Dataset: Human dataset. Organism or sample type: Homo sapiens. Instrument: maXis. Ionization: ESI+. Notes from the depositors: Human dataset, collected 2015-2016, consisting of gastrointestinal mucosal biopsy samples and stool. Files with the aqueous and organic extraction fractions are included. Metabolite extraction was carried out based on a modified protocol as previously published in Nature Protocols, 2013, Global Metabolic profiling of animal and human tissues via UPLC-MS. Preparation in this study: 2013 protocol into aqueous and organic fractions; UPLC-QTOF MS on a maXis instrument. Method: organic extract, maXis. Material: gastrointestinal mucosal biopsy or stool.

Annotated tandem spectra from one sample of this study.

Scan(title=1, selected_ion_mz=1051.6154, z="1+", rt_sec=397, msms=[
    (106.050, 140, "C3H8NO3+"),
    (155.010, 129, "C3H8O5P+"),
    (184.072, 212, "C5H15NO4P+"),
    (260.054, 67),
    (341.305, 999),
    (342.307, 234),
    (354.298, 115, "C21H40NO3+"),
    (421.270, 340),
    (422.274, 114),
    (508.301, 223),
    (509.304, 68),
    (524.365, 197),
    (526.312, 636),
    (527.316, 138)
])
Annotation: Composition C48H97N2O18P2+; not identified further.

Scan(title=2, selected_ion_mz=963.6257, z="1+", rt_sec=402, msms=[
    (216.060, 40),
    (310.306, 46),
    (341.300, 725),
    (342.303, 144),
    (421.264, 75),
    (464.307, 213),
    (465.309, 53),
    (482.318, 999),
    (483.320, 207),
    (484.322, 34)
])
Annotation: Composition C46H97N2O14P2+; not identified further.

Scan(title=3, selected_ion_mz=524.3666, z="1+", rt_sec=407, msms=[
    (104.106, 434, "C5H14NO+"),
    (105.108, 24),
    (124.998, 177, "C2H6O4P+"),
    (166.060, 42),
    (184.073, 999, "C5H15NO4P+"),
    (185.074, 148),
    (186.074, 22),
    (258.106, 62),
    (341.299, 112),
    (342.301, 24),
    (506.352, 124),
    (507.354, 33),
    (524.364, 297, "precursor")
])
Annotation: Fragments are those of a lysophosphatidylcholine. Mass fits LPC 18:0, C26H54NO7P, as [M+H]+.

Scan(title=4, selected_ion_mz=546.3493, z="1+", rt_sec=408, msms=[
    (104.106, 284, "C5H14NO+"),
    (146.981, 226, "C2H5NaO4P+"),
    (165.091, 23),
    (184.072, 25),
    (247.204, 41),
    (291.231, 35),
    (341.301, 209, "C21H41O3+"),
    (342.305, 41),
    (403.231, 23),
    (487.276, 999, "C23H45NaO7P+"),
    (488.278, 243),
    (489.279, 50),
    (506.359, 46),
    (546.349, 147, "precursor")
])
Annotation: C26H54NO7P, [M+Na]+: LPC 18:0 or an isomer (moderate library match).

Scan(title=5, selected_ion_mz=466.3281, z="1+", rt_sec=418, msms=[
    (98.985, 31),
    (142.024, 33),
    (155.010, 107, "C3H8O5P+"),
    (294.314, 999, "C20H40N+"),
    (295.318, 327),
    (296.321, 29),
    (312.325, 242, "C20H42NO+"),
    (313.328, 54),
    (392.290, 92, "C20H43NO4P+"),
    (393.295, 26),
    (448.317, 60, "C23H47NO5P+"),
    (463.301, 53),
    (464.302, 69),
    (466.328, 116, "precursor")
])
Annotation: Composition C23H49NO6P+; not identified further. Likely class: Glycerophospholipids.

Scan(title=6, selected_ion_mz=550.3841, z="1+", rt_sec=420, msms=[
    (104.107, 210, "C5H14NO+"),
    (125.000, 41, "C2H6O4P+"),
    (184.073, 999, "C5H15NO4P+"),
    (185.076, 63),
    (258.108, 32),
    (285.953, 27),
    (367.318, 77, "C23H43O3+"),
    (368.319, 32),
    (461.233, 22),
    (479.240, 20),
    (532.374, 43, "C28H55NO6P+"),
    (533.376, 26),
    (550.385, 251, "precursor")
])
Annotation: Fragments are those of a lysophosphatidylcholine. Mass fits LPC 20:1, C28H56NO7P, as [M+H]+. The chain is known only by its carbons and double bonds.

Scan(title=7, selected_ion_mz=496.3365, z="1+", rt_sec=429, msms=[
    (104.106, 198, "C5H14NO+"),
    (145.020, 83),
    (184.073, 701, "C5H15NO4P+"),
    (185.078, 95),
    (286.984, 90),
    (299.289, 122),
    (324.322, 110, "C21H42NO+"),
    (339.223, 116),
    (341.319, 89),
    (352.030, 86),
    (355.320, 999, "C22H43O3+"),
    (355.392, 149),
    (356.325, 201),
    (496.343, 136, "precursor")
])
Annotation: Tentative composition C24H51NO7P+.

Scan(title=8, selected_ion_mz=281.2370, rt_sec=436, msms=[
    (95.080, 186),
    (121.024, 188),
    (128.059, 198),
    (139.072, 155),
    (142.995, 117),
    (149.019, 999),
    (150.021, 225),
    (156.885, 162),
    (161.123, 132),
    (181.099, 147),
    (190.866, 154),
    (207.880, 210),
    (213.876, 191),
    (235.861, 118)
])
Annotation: Unknown.

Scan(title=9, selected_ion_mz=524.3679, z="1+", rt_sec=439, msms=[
    (98.985, 50, "H4O4P+"),
    (104.107, 247, "C5H14NO+"),
    (124.998, 117, "C2H6O4P+"),
    (169.193, 48),
    (173.020, 84, "C3H10O6P+"),
    (184.072, 999, "C5H15NO4P+"),
    (185.072, 92),
    (341.304, 209, "C21H41O3+"),
    (342.304, 103),
    (347.828, 47),
    (353.863, 45),
    (521.342, 112),
    (522.351, 77),
    (524.372, 185, "precursor")
])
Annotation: Lipid: LPC 18:0 (C26H54NO7P, [M+H]+). The spectrum gives chain length, not branching or attachment site.

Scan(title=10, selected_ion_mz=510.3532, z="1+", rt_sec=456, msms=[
    (98.985, 55, "H4O4P+"),
    (173.020, 76, "C3H10O6P+"),
    (185.013, 36),
    (216.065, 70),
    (278.295, 40),
    (283.102, 35),
    (297.003, 34),
    (313.976, 36),
    (319.212, 60),
    (338.339, 140, "C22H44NO+"),
    (339.347, 57),
    (369.335, 999, "C23H45O3+"),
    (370.336, 191),
    (371.338, 46)
])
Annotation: Level 3: LPE 20:0 | C25H52NO7P | [M+H]+. The spectrum gives chain length, not branching or attachment site.

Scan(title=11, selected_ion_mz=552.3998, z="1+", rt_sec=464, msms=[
    (104.106, 150, "C5H14NO+"),
    (124.999, 134, "C2H6O4P+"),
    (166.060, 53),
    (169.025, 57, "C4H10O5P+"),
    (184.072, 999, "C5H15NO4P+"),
    (185.078, 95),
    (196.953, 44),
    (211.916, 78),
    (229.923, 65),
    (239.947, 85),
    (247.939, 88),
    (369.331, 204),
    (534.386, 66, "C28H57NO6P+"),
    (552.403, 249, "precursor")
])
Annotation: LPC 20:0, C28H58NO7P, [M+H]+; lysophosphatidylcholine by its class-specific fragments.

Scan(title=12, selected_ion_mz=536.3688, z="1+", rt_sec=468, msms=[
    (109.099, 151),
    (123.112, 157),
    (149.136, 123),
    (150.946, 179),
    (155.008, 159, "C3H8O5P+"),
    (168.959, 196),
    (216.061, 176, "C5H15NO6P+"),
    (250.945, 140),
    (321.318, 123),
    (364.354, 216, "C24H46NO+"),
    (364.417, 117),
    (395.349, 999, "C25H47O3+"),
    (396.355, 313),
    (491.256, 141)
])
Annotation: lysophosphatidylethanolamine; LPE 22:1; C27H54NO7P; [M+H]+. The chain is known only by its carbons and double bonds.

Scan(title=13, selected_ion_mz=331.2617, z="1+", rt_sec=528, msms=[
    (105.069, 840, "C8H9+"),
    (107.084, 511, "C8H11+"),
    (119.086, 547, "C9H11+"),
    (121.099, 625, "C9H13+"),
    (131.084, 693, "C10H11+"),
    (133.100, 975, "C10H13+"),
    (135.116, 590, "C10H15+"),
    (145.100, 476, "C11H13+"),
    (147.115, 818, "C11H15+"),
    (149.131, 472, "C11H17+"),
    (161.132, 782, "C12H17+"),
    (175.146, 550, "C13H19+"),
    (189.162, 583, "C14H21+"),
    (331.260, 999, "precursor")
])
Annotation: Composition C22H35O2+; not identified further.

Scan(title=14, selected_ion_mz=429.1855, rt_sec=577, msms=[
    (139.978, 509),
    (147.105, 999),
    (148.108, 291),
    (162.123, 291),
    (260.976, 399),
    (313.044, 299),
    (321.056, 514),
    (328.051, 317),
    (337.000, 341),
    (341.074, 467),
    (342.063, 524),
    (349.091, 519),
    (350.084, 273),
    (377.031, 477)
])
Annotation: Not annotated.

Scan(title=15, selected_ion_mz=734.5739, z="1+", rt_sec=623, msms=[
    (252.270, 215),
    (264.267, 145, "C18H34N+"),
    (265.250, 109, "C18H33O+"),
    (282.279, 977, "C18H36NO+"),
    (283.283, 244),
    (300.287, 470, "C18H38NO2+"),
    (301.295, 175),
    (313.278, 142),
    (518.484, 125),
    (536.502, 275, "C34H66NO3+"),
    (554.515, 999, "C34H68NO4+"),
    (555.512, 451, "C38H67O2+"),
    (572.521, 570, "C34H70NO5+"),
    (573.526, 264)
])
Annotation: C40H80NO10+; most likely C40H79NO10 as [M+H]+. No structure assigned. Likely class: Sphingolipids.

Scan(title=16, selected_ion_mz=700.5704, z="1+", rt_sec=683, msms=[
    (184.073, 574),
    (247.240, 55, "C18H31+"),
    (252.266, 159, "C17H34N+"),
    (256.262, 63, "C16H34NO+"),
    (264.268, 999, "C18H34N+"),
    (264.312, 107),
    (265.270, 243),
    (282.278, 187, "C18H36NO+"),
    (283.278, 159),
    (490.493, 67, "C33H64NO+"),
    (502.496, 70, "C34H64NO+"),
    (520.507, 209, "C34H66NO2+"),
    (682.563, 92, "C40H76NO7+"),
    (683.567, 77)
])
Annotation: Fragments are those of a hexosylceramide. Mass fits HexCer 18:1;O2/16:0, C40H77NO8, as [M+H]+.

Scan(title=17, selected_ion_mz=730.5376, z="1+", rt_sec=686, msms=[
    (115.956, 62),
    (125.001, 108),
    (140.065, 62),
    (167.915, 59),
    (183.098, 73),
    (184.073, 999, "C5H15NO4P+"),
    (185.077, 173),
    (198.160, 67),
    (227.168, 64),
    (264.267, 147, "C18H34N+"),
    (483.454, 58, "C34H59O+"),
    (499.756, 63),
    (532.498, 190),
    (550.523, 72)
])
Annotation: Fragments are those of a phosphatidylcholine. Mass fits PC 32:2, C40H76NO8P, as [M+H]+.

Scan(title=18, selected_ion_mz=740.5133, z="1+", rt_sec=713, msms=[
    (107.085, 43, "C8H11+"),
    (119.085, 63, "C9H11+"),
    (184.071, 227, "C5H15NO4P+"),
    (203.177, 91),
    (239.233, 109),
    (269.224, 52, "C20H29+"),
    (282.275, 53),
    (313.270, 488, "C19H37O3+"),
    (314.275, 130),
    (330.275, 125),
    (367.279, 63),
    (599.496, 999),
    (600.498, 482),
    (601.502, 90)
])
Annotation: Composition C41H75NO8P+; not identified further.

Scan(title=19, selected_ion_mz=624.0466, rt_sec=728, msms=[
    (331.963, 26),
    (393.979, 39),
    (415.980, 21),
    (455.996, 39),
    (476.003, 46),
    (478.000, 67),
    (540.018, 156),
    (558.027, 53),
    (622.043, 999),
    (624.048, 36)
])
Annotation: No annotation.

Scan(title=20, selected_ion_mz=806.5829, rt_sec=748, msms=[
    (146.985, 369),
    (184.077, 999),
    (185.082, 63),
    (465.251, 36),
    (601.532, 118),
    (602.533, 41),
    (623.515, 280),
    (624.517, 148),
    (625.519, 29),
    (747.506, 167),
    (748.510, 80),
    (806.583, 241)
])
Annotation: Not annotated.

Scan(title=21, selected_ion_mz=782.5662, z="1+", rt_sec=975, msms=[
    (146.982, 999, "C2H5NaO4P+"),
    (147.988, 55),
    (158.964, 57),
    (184.073, 297),
    (441.232, 43),
    (577.517, 296),
    (578.521, 142),
    (599.500, 497),
    (600.501, 247),
    (601.508, 54),
    (723.493, 505, "C39H73NaO8P+"),
    (724.494, 202),
    (725.501, 59, "C39H75NaO8P+"),
    (782.564, 696, "precursor")
])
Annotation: C42H82NNaO8P+; most likely C42H82NO8P as [M+Na]+. No structure assigned. Likely class: Glycerophospholipids.
